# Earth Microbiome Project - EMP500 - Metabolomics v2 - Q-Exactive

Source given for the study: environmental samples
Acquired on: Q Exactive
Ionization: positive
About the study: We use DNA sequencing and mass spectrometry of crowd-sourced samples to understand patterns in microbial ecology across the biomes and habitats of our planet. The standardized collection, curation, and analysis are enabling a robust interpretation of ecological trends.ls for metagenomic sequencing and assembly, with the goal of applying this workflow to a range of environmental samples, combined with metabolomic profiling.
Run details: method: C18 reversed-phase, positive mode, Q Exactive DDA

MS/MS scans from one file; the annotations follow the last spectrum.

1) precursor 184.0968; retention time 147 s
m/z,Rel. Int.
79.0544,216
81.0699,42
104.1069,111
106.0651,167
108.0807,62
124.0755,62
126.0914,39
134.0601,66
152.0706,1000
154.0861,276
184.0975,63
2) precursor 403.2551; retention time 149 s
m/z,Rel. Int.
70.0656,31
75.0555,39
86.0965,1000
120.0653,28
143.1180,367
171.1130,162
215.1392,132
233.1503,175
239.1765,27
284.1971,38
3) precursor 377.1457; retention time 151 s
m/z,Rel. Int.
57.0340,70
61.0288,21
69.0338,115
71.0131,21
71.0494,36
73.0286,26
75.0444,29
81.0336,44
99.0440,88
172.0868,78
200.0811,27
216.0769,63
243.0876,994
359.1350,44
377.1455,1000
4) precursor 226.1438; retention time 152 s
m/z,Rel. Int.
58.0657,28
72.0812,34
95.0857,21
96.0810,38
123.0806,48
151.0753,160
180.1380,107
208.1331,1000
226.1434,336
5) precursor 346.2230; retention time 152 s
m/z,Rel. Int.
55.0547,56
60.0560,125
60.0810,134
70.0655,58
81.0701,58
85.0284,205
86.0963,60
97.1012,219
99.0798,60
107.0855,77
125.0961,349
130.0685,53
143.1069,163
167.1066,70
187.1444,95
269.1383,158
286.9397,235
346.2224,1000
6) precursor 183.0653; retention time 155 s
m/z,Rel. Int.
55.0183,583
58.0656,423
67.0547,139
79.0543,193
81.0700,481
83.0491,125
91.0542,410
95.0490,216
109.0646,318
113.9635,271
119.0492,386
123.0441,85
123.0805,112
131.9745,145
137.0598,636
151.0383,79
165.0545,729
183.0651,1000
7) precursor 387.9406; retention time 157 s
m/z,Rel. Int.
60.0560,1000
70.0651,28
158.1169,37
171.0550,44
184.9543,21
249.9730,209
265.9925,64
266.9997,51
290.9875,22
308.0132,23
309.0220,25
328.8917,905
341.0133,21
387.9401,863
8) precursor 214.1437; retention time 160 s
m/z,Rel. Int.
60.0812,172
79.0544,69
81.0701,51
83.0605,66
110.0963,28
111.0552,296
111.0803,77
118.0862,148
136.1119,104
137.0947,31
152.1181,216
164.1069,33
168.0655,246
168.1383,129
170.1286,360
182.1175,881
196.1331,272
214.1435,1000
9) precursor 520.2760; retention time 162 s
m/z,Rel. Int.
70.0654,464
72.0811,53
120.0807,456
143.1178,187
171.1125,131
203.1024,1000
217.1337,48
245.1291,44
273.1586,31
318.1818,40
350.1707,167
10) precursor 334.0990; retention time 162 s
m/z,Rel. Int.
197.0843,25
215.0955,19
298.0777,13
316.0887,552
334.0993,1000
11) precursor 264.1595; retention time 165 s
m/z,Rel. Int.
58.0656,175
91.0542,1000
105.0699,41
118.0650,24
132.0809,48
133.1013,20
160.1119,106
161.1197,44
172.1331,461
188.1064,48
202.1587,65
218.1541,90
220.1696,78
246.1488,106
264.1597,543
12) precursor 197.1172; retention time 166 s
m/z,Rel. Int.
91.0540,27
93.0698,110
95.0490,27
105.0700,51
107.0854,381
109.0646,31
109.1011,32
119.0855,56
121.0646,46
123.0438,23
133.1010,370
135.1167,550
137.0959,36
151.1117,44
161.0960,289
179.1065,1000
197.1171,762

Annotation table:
1 (184.0968): Likely formula C9H13NO3 ([M+H]+, ion C9H14NO3+). Confidence 0.99.
Fragment ions: 184.0975: precursor; 154.0861: C8H12NO2+ (loss of CH2O); 152.0706: C8H10NO2+ (loss of CH4O); 134.0601: C8H8NO+ (loss of CH6O2); 124.0755: C7H10NO+ (loss of C2H4O2); 108.0807: C7H10N+ (loss of C2H4O3); 106.0651: C7H8N+ (loss of C2H6O3); 81.0699: C6H9+; 79.0544: C6H7+
Possible structures for C9H13NO3 [M+H]+ (probability): Ginkgotoxin, COCc1c(CO)cnc(C)c1O: 0.19; other: 0.81
2 (403.2551): Likely formula C18H34N4O6 ([M+H]+, ion C18H35N4O6+). Class: Polypeptides.
Fragment ions: 233.1503: C10H21N2O4+; 215.1392: C10H19N2O3+; 171.1130: C8H15N2O2+; 143.1180: C7H15N2O+; 86.0965: C5H12N+
3 (377.1457): Level 2: Riboflavin | C17H20N4O6 | [M+H]+ | Cc1cc2nc3c(=O)[nH]c(=O)nc-3n(CC(O)C(O)C(O)CO)c2cc1C. Class: Organoheterocyclic compounds > Pteridines and derivatives.
Fragment ions: 377.1455: precursor; 359.1350: C17H19N4O5+ (loss of H2O); 243.0876: C12H11N4O2+ (piece *n1c2nc(=O)[nH]c(=O)c-2nc2cc(C)c(C)cc21); 216.0769: C11H10N3O2+; 200.0811: C11H10N3O+; 172.0868: C10H10N3+; 99.0440: C5H7O2+; 81.0336: C5H5O+; 75.0444: C3H7O2+; 73.0286: C3H5O2+; 71.0494: C4H7O+; 71.0131: C3H3O2+; 69.0338: C4H5O+; 61.0288: C2H5O2+; 57.0340: C3H5O+
4 (226.1438): Likely formula C12H19NO3 ([M+H]+, ion C12H20NO3+).
Fragment ions: 226.1434: precursor; 208.1331: C12H18NO2+ (loss of H2O); 180.1380: C11H18NO+ (loss of CH2O2); 151.0753: C9H11O2+ (loss of C3H9NO); 123.0806: C8H11O+
5 (346.2230): CAR 10:1;O2, C17H31NO6, [M+H]+; acylcarnitine by its class-specific fragments. The places of the oxygens and of any double bond are not determined.
Fragment ions: 346.2224: precursor; 269.1383: C14H21O5+ (loss of C3H11NO); 167.1066: C10H15O2+; 143.1069: C8H15O2+; 125.0961: C8H13O+; 107.0855: C8H11+; 99.0798: C6H11O+; 97.1012: C7H13+; 86.0963: C5H12N+; 85.0284: C4H5O2+; 81.0701: C6H9+; 70.0655: C4H8N+; 60.0810: C3H10N+; 55.0547: C4H7+
6 (183.0653): Composition C9H11O4+; not identified further. Confidence 1.00.
Fragment ions: 183.0651: precursor; 165.0545: C9H9O3+ (loss of H2O); 151.0383: C8H7O3+ (loss of CH4O); 137.0598: C8H9O2+ (loss of CH2O2); 123.0441: C7H7O2+ (loss of C2H4O2); 119.0492: C8H7O+ (loss of CH2O2 + H2O); 109.0646: C7H9O+ (loss of C2H2O3); 95.0490: C6H7O+ (loss of C3H4O3); 91.0542: C7H7+ (loss of C2H4O4); 83.0491: C5H7O+; 81.0700: C6H9+; 79.0543: C6H7+; 67.0547: C5H7+; 55.0183: C3H3O+
7 (387.9406): Likely formula C11H11Br2N5O ([M+H]+, ion C11H12Br2N5O+).
Fragment ions: 387.9401: precursor; 328.8917: C10H7Br2N2O+ (loss of CH5N3); 265.9925: C10H9BrN3O+; 249.9730: C8H5BrN5+; 171.0550: C10H7N2O+
Possible structures for C11H11Br2N5O [M+H]+ (probability): cylindradine A, NC1=NC2c3[nH]c(Br)c(Br)c3C(=O)N3CCCC23N1: 0.17; Dibromoisophakellin, N=C1NC2c3c([nH]c(Br)c3Br)C(=O)N3CCCC23N1: 0.13; Dibromophakellin - CASMI2016 Category 1 - Challenge 6, NC1=NC2n3c(cc(Br)c3Br)C(=O)N3CCCC23N1: 0.06; other: 0.64
8 (214.1437): Composition C11H20NO3+; not identified further. Confidence 0.99.
Fragment ions: 214.1435: precursor; 196.1331: C11H18NO2+ (loss of H2O); 182.1175: C10H16NO2+ (loss of CH4O); 168.1383: C10H18NO+ (loss of CH2O2); 136.1119: C9H14N+ (loss of C2H6O3); 118.0862: C5H12NO2+ (loss of C6H8O); 111.0803: C7H11O+; 81.0701: C6H9+; 79.0544: C6H7+; 60.0812: C3H10N+
9 (520.2760): Likely formula C25H37N5O7 ([M+H]+, ion C25H38N5O7+). Class: Polypeptides.
Fragment ions: 350.1707: C17H24N3O5+; 318.1818: C17H24N3O3+; 245.1291: C14H17N2O2+; 217.1337: C13H17N2O+; 203.1024: C8H15N2O4+; 171.1125: C8H15N2O2+; 143.1178: C7H15N2O+; 120.0807: C8H10N+; 72.0811: C4H10N+; 70.0654: C4H8N+
Possible structures for C25H37N5O7 [M+H]+ (probability): CC(N)C(=O)NC(C(=O)NC(Cc1ccccc1)C(=O)N1CCCC1C(=O)NC(CO)C(=O)O)C(C)C (in silico): 0.14; other: 0.86
10 (334.0990): Unassigned.
11 (264.1595): Composition C15H22NO3+; not identified further. Confidence 0.99.
Fragment ions: 264.1597: precursor; 246.1488: C15H20NO2+ (loss of H2O); 220.1696: C14H22NO+ (loss of CO2); 218.1541: C14H20NO+ (loss of CH2O2); 202.1587: C14H20N+ (loss of CH2O3); 188.1064: C12H14NO+ (loss of C3H8O2); 172.1331: C9H18NO2+ (loss of C6H4O); 160.1119: C11H14N+; 132.0809: C9H10N+; 105.0699: C8H9+; 91.0542: C7H7+; 58.0656: C3H8N+
12 (197.1172): Level 2: Loliolide | C11H16O3 | [M+H]+ | CC1(C)CC(O)CC2(C)OC(=O)C=C12.
Fragment ions: 197.1171: precursor; 179.1065: C11H15O2+ (loss of H2O); 161.0960: C11H13O+ (loss of 2 H2O); 151.1117: C10H15O+ (loss of CH2O2); 137.0959: C9H13O+ (loss of C2H4O2); 123.0438: C7H7O2+ (loss of C4H10O); 121.0646: C8H9O+ (loss of C3H8O2); 119.0855: C9H11+ (loss of C2H6O3); 109.1011: C8H13+ (loss of C3H4O3); 109.0646: C7H9O+ (loss of C4H8O2); 107.0854: C8H11+ (loss of C3H6O3); 105.0700: C8H9+ (loss of C3H8O3); 95.0490: C6H7O+; 93.0698: C7H9+; 91.0540: C7H7+
